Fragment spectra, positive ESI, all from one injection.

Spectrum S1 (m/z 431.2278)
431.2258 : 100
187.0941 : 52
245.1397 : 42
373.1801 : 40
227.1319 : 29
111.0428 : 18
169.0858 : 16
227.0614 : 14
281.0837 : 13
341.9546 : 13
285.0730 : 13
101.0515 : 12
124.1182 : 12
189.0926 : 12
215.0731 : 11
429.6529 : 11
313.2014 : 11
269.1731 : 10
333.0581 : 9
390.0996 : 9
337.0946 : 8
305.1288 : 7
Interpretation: Unknown. It comes off at 256 s.

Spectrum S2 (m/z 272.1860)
255.1588 : 100 <C14H23O4+ (loss of NH3)>
195.1390 : 34 <C12H19O2+ (loss of C2H7NO2)>
139.0797 : 12
248.0345 : 11
248.0103 : 10
109.0983 : 9
134.9975 : 9
134.1069 : 8
175.1523 : 8
255.1199 : 8
195.0003 : 8
236.0700 : 7
272.1865 : 7 <precursor>
133.0988 : 7
151.1527 : 7
191.1467 : 7
209.1597 : 6
266.9243 : 6
135.1194 : 5
Interpretation: Ion formula C14H26NO4+; adduct and structure open. It comes off at 290 s.

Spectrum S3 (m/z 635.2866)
635.2871 : 100 <precursor>
575.2665 : 30 <C35H35N4O4+ (loss of C2H4O2)>
576.2685 : 9
547.2665 : 8
475.2135 : 6
607.2927 : 5 <C36H39N4O5+ (loss of CO)>
447.2128 : 5 <C35H27+>
474.2047 : 5
446.2166 : 4 <C22H30N4O6+•>
519.2400 : 4 <C32H31N4O3+>
431.1869 : 3
548.2748 : 3
445.2028 : 3
448.2199 : 3
433.2065 : 3
603.2576 : 2
473.1964 : 2
520.2390 : 2 <C36H30N3O+>
608.2960 : 2
419.2186 : 2 <C22H31N2O6+>
501.2290 : 2
460.1868 : 2 <C26H26N3O5+>
Interpretation: C37H39N4O6+; most likely C37H38N4O6 as [M+H]+. No structure assigned. Class: Tetrapyrroles and derivatives. It comes off at 625 s.

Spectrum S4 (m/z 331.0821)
331.0830 : 100 <precursor>
316.0575 : 49 <C16H12O7+•>
149.0601 : 29 <C9H9O2+>
317.0617 : 8
245.0442 : 8 <C13H9O5+ (loss of C4H6O2)>
273.0402 : 7 <C14H9O6+ (loss of C3H6O)>
105.0337 : 5 <C7H5O+>
105.0451 : 4
271.0504 : 3
324.3134 : 3
318.0606 : 3
318.3130 : 3
301.0304 : 3
203.0498 : 2
316.0143 : 2
317.1544 : 2
172.0471 : 2
109.1042 : 2
288.9705 : 2
150.0634 : 2
315.9890 : 2
316.0949 : 2
Interpretation: Ion formula C17H15O7+; adduct and structure open. Class: Flavonoids. It comes off at 254 s.

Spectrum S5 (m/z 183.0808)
183.0806 : 100 <precursor>
105.0338 : 31 <C7H5O+ (loss of C6H6)>
155.9771 : 4
170.0431 : 3
143.9577 : 2
167.0744 : 2
132.9167 : 2
164.1780 : 2
141.9679 : 2
91.0405 : 2
105.0042 : 2
131.9803 : 1
159.9701 : 1
106.0400 : 1
177.9776 : 1
112.9743 : 1
125.0747 : 1
143.9920 : 1
181.0548 : 1
Interpretation: C13H11O+; most likely C13H10O as [M+H]+. No structure assigned. It comes off at 338 s.
Candidates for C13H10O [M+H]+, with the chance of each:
  Benzophenone, O=C(c1ccccc1)c1ccccc1 0.43
  Atractylodin, CC=CC#CC#CC=Cc1ccco1 0.05
  Carlina oxide, C(#Cc1ccco1)Cc1ccccc1 0.03
  other 0.49

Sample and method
Organism: Citrus sinensis
MS platform: maXis 4G
Preparation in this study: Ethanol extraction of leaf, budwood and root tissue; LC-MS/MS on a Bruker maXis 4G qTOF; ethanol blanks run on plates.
Health: Sick
Strain: Valencia scion
Setting: orchard grove
Genotype: rootstock Swingle
Extract: ethanol
Material: Leaf
Disease rating: 3
Project: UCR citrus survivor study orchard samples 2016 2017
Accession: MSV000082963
